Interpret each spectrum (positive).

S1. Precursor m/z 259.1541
strong (>30%): 139.1118 [C9H15O+] 163.1119 [C11H15O+ (C2H8O4 lost)] 167.1068 [C10H15O2+ (C3H8O3 lost)] 191.1067 [C12H15O2+ (CH8O3 lost)] 209.1174 [C12H17O3+ (CH6O2 lost)] 227.1280 [C12H19O4+ (CH4O lost)]
medium (5-30%): 81.0701 [C6H9+] 93.0700 [C7H9+] 95.0856 [C7H11+] 97.0649 [C6H9O+] 113.0598 [C6H9O2+] 119.0857 [C9H11+] 121.1012 [C9H13+] 125.0598 [C7H9O2+] 129.0910 [C7H13O2+] 131.0856 [C10H11+] 135.1169 [C10H15+] 145.1013 [C11H13+] 149.0963 [C10H13O+] 173.0963 [C12H13O+ (CH10O4 lost)] 181.1225 [C11H17O2+ (C2H6O3 lost)] 241.1431 [C13H21O4+ (H2O lost)]
-> Ion C13H23O5+, likely [M+H]+ of C13H22O5; structure open. Retention time: 417 s.

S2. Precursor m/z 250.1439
strong (>30%): 190.1227 [C12H16NO+ (C2H4O2 lost)] 250.1439 [C14H20NO3+ precursor]
medium (5-30%): 97.0650 [C6H9O+] 105.0103 134.0965 [C9H12N+] 161.0962 [C11H13O+ (C3H7NO2 lost)] 162.0913 [C10H12NO+ (C4H8O2 lost)] 162.1277 [C11H16N+ (C3H4O3 lost)] 179.1068 [C11H15O2+ (C3H5NO lost)] 182.0497 197.0730 197.1174 [C11H17O3+ (C3H3N lost)] 215.0838 233.0945
weak (<5%): 95.0493 [C6H7O+] 119.0856 [C9H11+] 133.1014 [C10H13+] 155.0621 172.1120 [C12H14N+ (C2H6O3 lost)] 191.1302 [C12H17NO+•] 194.0496 232.1311
-> Composition C14H20NO3+; not identified further. Retention time: 418 s.

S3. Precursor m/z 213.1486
strong (>30%): 123.0805 [C8H11O+ (C4H10O2 lost)] 135.1169 [C10H15+ (C2H6O3 lost)] 149.1327 [C11H17+ (CH2O2 + H2O lost)] 177.1276 [C12H17O+ (2 H2O lost)] 195.1383 [C12H19O2+ (H2O lost)]
medium (5-30%): 81.0701 [C6H9+] 85.0649 [C5H9O+] 93.0700 [C7H9+] 95.0492 [C6H7O+] 95.0856 [C7H11+] 107.0857 [C8H11+] 109.1014 [C8H13+] 111.0806 [C7H11O+] 119.0857 [C9H11+ (C3H10O3 lost)] 121.1013 [C9H13+ (C3H8O3 lost)] 133.1013 [C10H13+ (C2H8O3 lost)] 135.0806 [C9H11O+ (C3H10O2 lost)] 137.0962 [C9H13O+ (C3H8O2 lost)] 153.0912 [C9H13O2+ (C3H8O lost)] 159.1171 [C12H15+ (3 H2O lost)] 167.1433 [C11H19O+ (CH2O2 lost)] 181.0861
-> Composition C12H21O3+; not identified further. Retention time: 418 s.

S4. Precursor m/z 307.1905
strong (>30%): 231.1382 [C15H19O2+ (C3H8O2 lost)] 249.1487 [C15H21O3+ (C3H6O lost)] 307.1901 [C18H27O4+ precursor]
medium (5-30%): 109.1013 [C8H13+] 125.0598 [C7H9O2+] 125.0962 [C8H13O+] 141.0547 [C7H9O3+] 165.0911 [C10H13O2+] 189.1273 [C13H17O+] 191.1067 [C12H15O2+] 213.1275 [C15H17O+ (C3H10O3 lost)]
weak (<5%): 123.0441 [C7H7O2+] 135.0804 [C9H11O+] 151.0755 [C9H11O2+] 153.0912 [C9H13O2+] 157.1014 [C12H13+] 193.0861 [C11H13O3+] 205.1224 [C13H17O2+] 229.1225 [C15H17O2+ (C3H10O2 lost)] 271.1693 [C18H23O2+ (2 H2O lost)] 289.1436 289.1797 [C18H25O3+ (H2O lost)]
-> Composition C18H27O4+; not identified further. Retention time: 419 s.

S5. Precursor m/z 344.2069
strong (>30%): 259.1331 [C16H19O3+ (CH11NO3 lost)] 277.1437 [C16H21O4+ (CH9NO2 lost)]
medium (5-30%): 135.0805 [C9H11O+] 149.0599 [C9H9O2+] 213.1277 [C15H17O+] 217.1224 [C14H17O2+] 231.1383 [C15H19O2+] 241.1225 [C16H17O2+] 291.1591 [C17H23O4+ (2 H2O + NH3 lost)] 295.1541 [C16H23O5+ (CH7NO lost)] 309.1695 [C17H25O5+ (H2O + NH3 lost)]
weak (<5%): 119.0855 [C9H11+] 125.0598 [C7H9O2+] 167.0708 189.0911 203.1065 215.1071 249.1486 [C15H21O3+ (C2H9NO3 lost)] 263.1641 281.1383 309.1327 327.1802 [C17H27O6+ (NH3 lost)]
-> Ion C17H30NO6+, likely [M+NH4]+ of C17H26O6; structure open. Retention time: 420 s.

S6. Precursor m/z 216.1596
strong (>30%): 85.0650 [C5H9O+] 135.1169 [C10H15+ (CH7NO3 lost)] 153.1275 [C10H17O+ (CH5NO2 lost)] 181.1224 [C11H17O2+ (H2O + NH3 lost)] 199.1330 [C11H19O3+ (NH3 lost)]
medium (5-30%): 79.0545 [C6H7+] 93.0700 [C7H9+] 97.0649 [C6H9O+] 107.0856 [C8H11+] 139.1118 [C9H15O+ (C2H7NO2 lost)] 163.1118 [C11H15O+ (2 H2O + NH3 lost)]
weak (<5%): 81.0701 95.0856 119.0857 121.1013 123.0806 125.0598 139.0755 145.1013 162.1360 174.0916 180.1472
-> Ion C11H22NO3+, likely [M+NH4]+ of C11H18O3; structure open. Class: Lactones. Retention time: 421 s.

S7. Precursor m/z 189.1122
strong (>30%): 111.0805 [C7H11O+ (C2H6O3 lost)] 143.0704 [C7H11O3+ (C2H6O lost)]
medium (5-30%): 79.0544 [C6H7+] 97.0649 [C6H9O+ (C3H8O3 lost)] 125.0598 [C7H9O2+ (C2H8O2 lost)] 129.0910 [C7H13O2+ (C2H4O2 lost)] 157.0861 [C8H13O3+ (CH4O lost)] 175.0966 [C8H15O4+ (CH2 lost)]
weak (<5%): 81.0336 81.0700 87.0806 [C5H11O+] 115.0754
-> Ion C9H17O4+, likely [M+H]+ of C9H16O4; structure open. Retention time: 423 s.

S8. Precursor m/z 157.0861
strong (>30%): 79.0545 [C6H7+ (C2H6O3 lost)] 97.0649 [C6H9O+ (C2H4O2 lost)] 111.0806 [C7H11O+ (CH2O2 lost)] 143.0704 [C7H11O3+ (CH2 lost)]
medium (5-30%): 81.0337 [C5H5O+ (C3H8O2 lost)] 81.0701 [C6H9+ (C2H4O3 lost)] 87.0807 [C5H11O+ (C3H2O2 lost)] 125.0598 [C7H9O2+ (CH4O lost)] 129.0911 [C7H13O2+ (CO lost)]
weak (<5%): 83.0857 93.0701 95.0492 97.1012 114.0914 115.0755 129.0700 139.0758 142.0778 157.0862 [C8H13O3+ precursor]
-> Composition C8H13O3+; not identified further. May be an in-source fragment. Retention time: 423 s.

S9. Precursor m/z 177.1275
strong (>30%): 119.0857 [C9H11+ (C3H6O lost)] 159.1171 [C12H15+ (H2O lost)] 177.1276 [C12H17O+ precursor]
medium (5-30%): 79.0545 [C6H7+ (C6H10O lost)] 81.0701 [C6H9+ (C6H8O lost)] 91.0544 [C7H7+ (C5H10O lost)] 93.0700 [C7H9+ (C5H8O lost)] 95.0492 [C6H7O+ (C6H10 lost)] 97.0649 [C6H9O+ (C6H8 lost)] 105.0701 [C8H9+ (C4H8O lost)] 107.0857 [C8H11+ (C4H6O lost)] 117.0700 [C9H9+ (C3H8O lost)] 131.0857 [C10H11+ (C2H6O lost)] 133.1013 [C10H13+ (C2H4O lost)] 135.1169 [C10H15+ (C2H2O lost)] 149.0235 149.0964 [C10H13O+ (C2H4 lost)]
weak (<5%): 95.0856 [C7H11+ (C5H6O lost)] 121.0649 [C8H9O+ (C4H8 lost)] 121.1012 [C9H13+ (C3H4O lost)] 135.0807 [C9H11O+ (C3H6 lost)] 149.1326 [C11H17+ (CO lost)]
-> Composition C12H17O+; not identified further. Retention time: 424 s.

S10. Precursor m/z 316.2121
strong (>30%): 95.0856 [C7H11+] 139.0755 [C8H11O2+] 151.0755 [C9H11O2+] 199.1482 [C15H19+] 217.1589 [C15H21O+ (CH9NO4 lost)] 235.1695 [C15H23O2+ (CH7NO3 lost)] 245.1538 [C16H21O2+ (H9NO3 lost)] 263.1643 [C16H23O3+ (2 H2O + NH3 lost)] 281.1746 [C16H25O4+ (H2O + NH3 lost)] 299.1852 [C16H27O5+ (NH3 lost)]
medium (5-30%): 81.0701 [C6H9+] 93.0700 [C7H9+] 107.0857 [C8H11+] 119.0857 [C9H11+] 121.0649 [C8H9O+] 121.1012 [C9H13+] 123.0805 [C8H11O+] 137.0961 [C9H13O+] 153.0911 [C9H13O2+] 175.1482 [C13H19+] 201.1638 [C15H21+] 281.1393
-> Ion C16H30NO5+, likely [M+NH4]+ of C16H26O5; structure open. Retention time: 427 s.

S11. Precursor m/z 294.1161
strong (>30%): 142.0865 [C7H12NO2+] 165.0735 [C10H13S+] 170.0814 [C8H12NO3+] 294.1157 [C15H20NO3S+ precursor]
medium (5-30%): 95.0493 [C6H7O+] 102.0551 [C4H8NO2+] 114.0914 [C6H12NO+] 146.0728 [C10H10O+•] 171.1381 179.1068 [C11H15O2+] 193.0683 [C11H13OS+] 231.1383 [C15H19O2+ (HNOS lost)] 259.1331 277.1438
weak (<5%): 84.0811 117.0699 [C9H9+] 145.0649 161.0961 202.0855 203.1071 221.1174 [C13H17O3+ (C2H3NS lost)] 276.1654
-> Ion C15H20NO3S+, likely [M+H]+ of C15H19NO3S; structure open. Retention time: 429 s.

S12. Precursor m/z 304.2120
strong (>30%): 95.0857 [C7H11+] 139.0755 [C8H11O2+] 187.1484 [C14H19+] 205.1590 [C14H21O+ (CH9NO4 lost)] 223.1695 [C14H23O2+ (CH7NO3 lost)] 233.1539 [C15H21O2+ (H9NO3 lost)] 251.1645 [C15H23O3+ (2 H2O + NH3 lost)]
medium (5-30%): 81.0701 [C6H9+] 107.0857 [C8H11+] 109.1013 [C8H13+] 121.1013 [C9H13+] 123.0805 [C8H11O+] 141.0912 [C8H13O2+] 145.1013 [C11H13+] 149.0963 [C10H13O+] 177.0913 195.1019 209.1172 [C12H17O3+ (C3H13NO2 lost)] 237.1127 237.1489 [C14H21O3+ (CH9NO2 lost)] 255.1230 269.1751 [C15H25O4+ (H2O + NH3 lost)]
-> Composition C15H30NO5+; not identified further. Retention time: 430 s.

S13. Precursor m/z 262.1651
strong (>30%): 153.0909 [C9H13O2+] 181.0857 [C10H13O3+ (C2H11NO2 lost)] 199.0962 [C10H15O4+ (C2H9NO lost)] 213.1118 [C11H17O4+ (CH7NO lost)]
medium (5-30%): 107.0854 [C8H11+] 125.0960 [C8H13O+] 135.0803 [C9H11O+] 167.1065 [C10H15O2+ (C2H9NO3 lost)] 185.1170 [C10H17O3+ (C2H7NO2 lost)]
weak (<5%): 79.0543 91.0541 93.0698 [C7H9+] 115.0388 115.0752 117.0697 134.1044 163.0752 171.1014 180.1098
-> Composition C12H24NO5+; not identified further. Retention time: 430 s.

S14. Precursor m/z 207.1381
strong (>30%): 119.0857 [C9H11+ (C4H8O2 lost)] 161.1327 [C12H17+ (CH2O2 lost)] 189.1275 [C13H17O+ (H2O lost)] 207.1382 [C13H19O2+ precursor]
medium (5-30%): 81.0701 [C6H9+] 91.0543 [C7H7+] 93.0700 [C7H9+] 95.0856 [C7H11+] 97.0649 [C6H9O+] 105.0700 [C8H9+] 107.0857 [C8H11+] 109.0649 [C7H9O+ (C6H10O lost)] 121.1013 [C9H13+ (C4H6O2 lost)] 123.0806 [C8H11O+ (C5H8O lost)] 133.0650 [C9H9O+ (C4H10O lost)] 133.1013 [C10H13+ (C3H6O2 lost)] 139.1118 [C9H15O+ (C4H4O lost)] 145.1013 [C11H13+ (C2H6O2 lost)] 147.0806 [C10H11O+ (C3H8O lost)] 147.1170 [C11H15+ (C2H4O2 lost)] 149.0963 [C10H13O+ (C3H6O lost)] 171.1170 [C13H15+ (2 H2O lost)]
-> Composition C13H19O2+; not identified further. Retention time: 432 s.

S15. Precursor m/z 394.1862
strong (>30%): 137.0598 [C8H9O2+] 347.1493 [C19H23O6+ (CH5NO lost)] 359.1485 [C20H23O6+ (H2O + NH3 lost)] 377.1581
medium (5-30%): 79.0545 [C6H7+] 81.0701 [C6H9+] 107.0492 [C7H7O+] 109.0649 [C7H9O+] 111.0441 [C6H7O2+] 119.0493 [C8H7O+] 155.0704 [C8H11O3+] 203.0703 [C12H11O3+] 205.0862 [C12H13O3+] 267.0857 [C13H15O6+] 269.1171 [C17H17O3+] 313.1428 [C19H21O4+ (CH7NO3 lost)] 329.1387 [C19H21O5+ (CH7NO2 lost)] 331.1537 [C19H23O5+ (CH5NO2 lost)] 333.1336 [C18H21O6+ (C2H7NO lost)] 341.1380 [C20H21O5+ (2 H2O + NH3 lost)] 359.1848 377.1975
-> Ion C20H28NO7+, likely [M+NH4]+ of C20H24O7; structure open. Retention time: 432 s.

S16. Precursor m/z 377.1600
strong (>30%): 81.0701 [C6H9+] 107.0493 [C7H7O+] 109.0649 [C7H9O+] 137.0598 [C8H9O2+] 155.0705 [C8H11O3+] 203.0704 [C12H11O3+] 205.0863 [C12H13O3+] 331.1541 [C19H23O5+ (CH2O2 lost)] 359.1487 [C20H23O6+ (H2O lost)] 359.1866 377.1577 [C20H25O7+ precursor]
medium (5-30%): 79.0544 [C6H7+] 95.0492 [C6H7O+] 97.0651 [C6H9O+] 119.0494 [C8H7O+] 119.0859 [C9H11+] 159.0809 [C11H11O+] 267.0845 329.1386 [C19H21O5+ (CH4O2 lost)] 341.1380 [C20H21O5+ (2 H2O lost)] 341.1754 347.1494 [C19H23O6+ (CH2O lost)]
-> Composition C20H25O7+; not identified further. Retention time: 433 s.

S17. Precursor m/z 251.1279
strong (>30%): 145.1015 [C11H13+] 159.1170 [C12H15+ (C2H4O4 lost)] 173.0963 [C12H13O+ (C2H6O3 lost)] 191.1069 [C12H15O2+ (C2H4O2 lost)] 205.1226 [C13H17O2+ (CH2O2 lost)] 219.1016 [C13H15O3+ (CH4O lost)] 233.1178 [C14H17O3+ (H2O lost)] 233.1541 251.1270 [C14H19O4+ precursor]
medium (5-30%): 93.0700 [C7H9+] 119.0856 [C9H11+] 125.0598 [C7H9O2+] 131.0857 [C10H11+] 133.1012 [C10H13+] 135.0806 [C9H11O+] 149.0962 [C10H13O+] 163.0757 [C10H11O2+ (C4H8O2 lost)] 163.1118 [C11H15O+ (C3H4O3 lost)] 173.1326 [C13H17+ (CH2O4 lost)] 175.0754 [C11H11O2+ (C3H8O2 lost)] 177.0913 [C11H13O2+ (C3H6O2 lost)] 187.1119 [C13H15O+ (CH2O2 + H2O lost)]
-> Composition C14H19O4+; not identified further. Retention time: 434 s.

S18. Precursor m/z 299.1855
strong (>30%): 95.0493 [C6H7O+] 95.0856 [C7H11+] 137.0598 [C8H9O2+] 147.1171 [C11H15+] 171.1170 [C13H15+] 189.1275 [C13H17O+] 217.1226 [C14H17O2+ (C2H10O3 lost)] 235.1693 [C15H23O2+ (CH2O2 + H2O lost)] 249.1488 [C15H21O3+ (CH6O2 lost)] 263.1647 [C16H23O3+ (2 H2O lost)]
medium (5-30%): 81.0701 [C6H9+] 93.0700 [C7H9+] 121.1012 [C9H13+] 133.1014 [C10H13+] 135.0806 [C9H11O+] 135.1170 [C10H15+] 161.0966 [C11H13O+] 161.1326 [C12H17+] 221.1534 [C14H21O2+ (C2H6O3 lost)] 231.1384 [C15H19O2+ (CH8O3 lost)] 235.1334 [C14H19O3+ (C2H8O2 lost)] 281.1762
-> Composition C16H27O5+; not identified further. Retention time: 436 s.

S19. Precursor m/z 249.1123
strong (>30%): 125.0599 [C7H9O2+] 189.0912 [C12H13O2+ (C2H4O2 lost)] 189.1274 231.1017 [C14H15O3+ (H2O lost)] 231.1382 249.1123 [C14H17O4+ precursor]
medium (5-30%): 81.0338 [C5H5O+] 107.0857 [C8H11+] 119.0857 [C9H11+] 135.0806 [C9H11O+] 137.0598 [C8H9O2+] 145.1014 [C11H13+] 147.0806 [C10H11O+] 161.0963 [C11H13O+ (C3H4O3 lost)] 171.1171 [C13H15+ (CH2O4 lost)] 175.1120 [C12H15O+ (C2H2O3 lost)] 185.1327 191.1066 [C12H15O2+ (C2H2O2 lost)] 203.1069 [C13H15O2+ (CH2O2 lost)] 203.1433 207.1380 213.1276
-> Composition C14H17O4+; not identified further. Retention time: 437 s.

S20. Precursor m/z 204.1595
strong (>30%): 109.1012 [C8H13+ (C2H9NO3 lost)] 173.1173 [C9H17O3+ (CH5N lost)]
medium (5-30%): 137.0961 [C9H13O+ (CH9NO2 lost)] 155.1067 [C9H15O2+ (CH7NO lost)] 187.1328 [C10H19O3+ (NH3 lost)]
weak (<5%): 81.0701 95.0856 97.0648 113.0960 127.1118
-> Composition C10H22NO3+; not identified further. Retention time: 437 s.

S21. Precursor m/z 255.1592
strong (>30%): 81.0701 [C6H9+] 93.0700 [C7H9+] 95.0857 [C7H11+] 107.0857 [C8H11+] 111.0442 [C6H7O2+] 121.1013 [C9H13+] 125.0598 [C7H9O2+] 135.0807 [C9H11O+] 135.1170 [C10H15+] 159.1170 [C12H15+ (C2H8O4 lost)] 173.1326 [C13H17+ (CH6O4 lost)] 177.1276 [C12H17O+ (C2H6O3 lost)] 181.1588 [C12H21O+ (C2H2O3 lost)] 191.1434 [C13H19O+ (CH2O2 + H2O lost)] 195.1382 [C12H19O2+ (C2H4O2 lost)] 205.1226 [C13H17O2+ (CH6O2 lost)] 209.1536 [C13H21O2+ (CH2O2 lost)] 219.1384 [C14H19O2+ (2 H2O lost)] 237.1487 [C14H21O3+ (H2O lost)] 255.1601 [C14H23O4+ precursor]
medium (5-30%): 111.0805 [C7H11O+] 131.0856 [C10H11+]
-> Tentative composition C14H23O4+. Retention time: 438 s.

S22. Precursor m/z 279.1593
strong (>30%): 149.0237 [C8H5O3+] 205.1224 [C13H17O2+ (C3H6O2 lost)] 219.1380 [C14H19O2+ (C2H4O2 lost)] 261.1487 [C16H21O3+ (H2O lost)] 279.1588 [C16H23O4+ precursor]
medium (5-30%): 107.0856 [C8H11+] 133.1013 [C10H13+] 135.0805 [C9H11O+] 145.1013 [C11H13+] 159.0805 [C11H11O+] 159.1169 [C12H15+] 173.0964 [C12H13O+] 173.1327 [C13H17+] 177.0911 [C11H13O2+] 187.1116 [C13H15O+ (C3H8O3 lost)] 201.1275 [C14H17O+ (C2H6O3 lost)] 215.1431 [C15H19O+ (CH2O2 + H2O lost)] 219.1023 [C13H15O3+ (C3H8O lost)] 233.1538 [C15H21O2+ (CH2O2 lost)] 243.1381 [C16H19O2+ (2 H2O lost)] 247.0963 247.1326 [C15H19O3+ (CH4O lost)]
-> Composition C16H23O4+; not identified further. Retention time: 439 s.

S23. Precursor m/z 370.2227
strong (>30%): 335.1856 [C19H27O5+ (H2O + NH3 lost)]
medium (5-30%): 187.1120 [C13H15O+] 205.1225 [C13H17O2+] 215.1070 233.1175 251.1280 [C14H19O4+] 317.1749 [C19H25O4+ (2 H2O + NH3 lost)] 353.1961 [C19H29O6+ (NH3 lost)] 370.2244 [C19H32NO6+ precursor]
weak (<5%): 159.0807 189.1276 261.1122 271.1693 275.1279 275.1639 289.1436 289.1797 [C18H25O3+ (CH7NO3 lost)] 307.1540 307.1905 321.1334 335.1514 353.1584
-> Ion C19H32NO6+, likely [M+NH4]+ of C19H28O6; structure open. Retention time: 439 s.

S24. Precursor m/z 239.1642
strong (>30%): 95.0492 [C6H7O+] 221.1538 [C14H21O2+ (H2O lost)] 239.1643 [C14H23O3+ precursor]
medium (5-30%): 79.0544 [C6H7+] 81.0701 [C6H9+] 83.0857 [C6H11+] 91.0543 [C7H7+] 93.0700 [C7H9+] 95.0856 [C7H11+] 97.0649 [C6H9O+] 105.0700 [C8H9+] 107.0856 [C8H11+] 109.0649 [C7H9O+] 109.1012 [C8H13+] 119.0856 [C9H11+] 133.1012 [C10H13+] 145.1013 [C11H13+ (C3H10O3 lost)] 159.1169 [C12H15+ (C2H8O3 lost)] 161.1326 [C12H17+ (C2H6O3 lost)] 163.1118 [C11H15O+ (C3H8O2 lost)] 179.1068 185.1325 [C14H17+ (3 H2O lost)]
-> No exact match. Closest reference: FA 18:2;O3 ([M+H-2H2O]+ 293.2111), shifted by -54.0470 (-C4H6). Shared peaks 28, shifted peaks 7. That gives C14H23O3+. The formula is firmer than the structure. Retention time: 443 s.

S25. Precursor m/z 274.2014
strong (>30%): 221.1539 [C14H21O2+ (2 H2O + NH3 lost)] 239.1644 [C14H23O3+ (H2O + NH3 lost)]
medium (5-30%): 95.0492 [C6H7O+]
weak (<5%): 81.0701 93.0700 95.0856 97.0649 99.0441 105.0700 107.0856 109.0649 119.0856 133.1012 135.1168 145.1013 159.1170 161.1326 163.1119 175.1482 179.1431 185.1326 203.1432
-> Ion C14H28NO4+, likely [M+NH4]+ of C14H24O4; structure open. Retention time: 443 s.

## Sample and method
Source given for the study: Ocean Environmental Samples
Acquired on: Q Exactive
Method: Q Exactive LC-MS
Project: 220420 PlumesBlooms EnvMetabOrbi
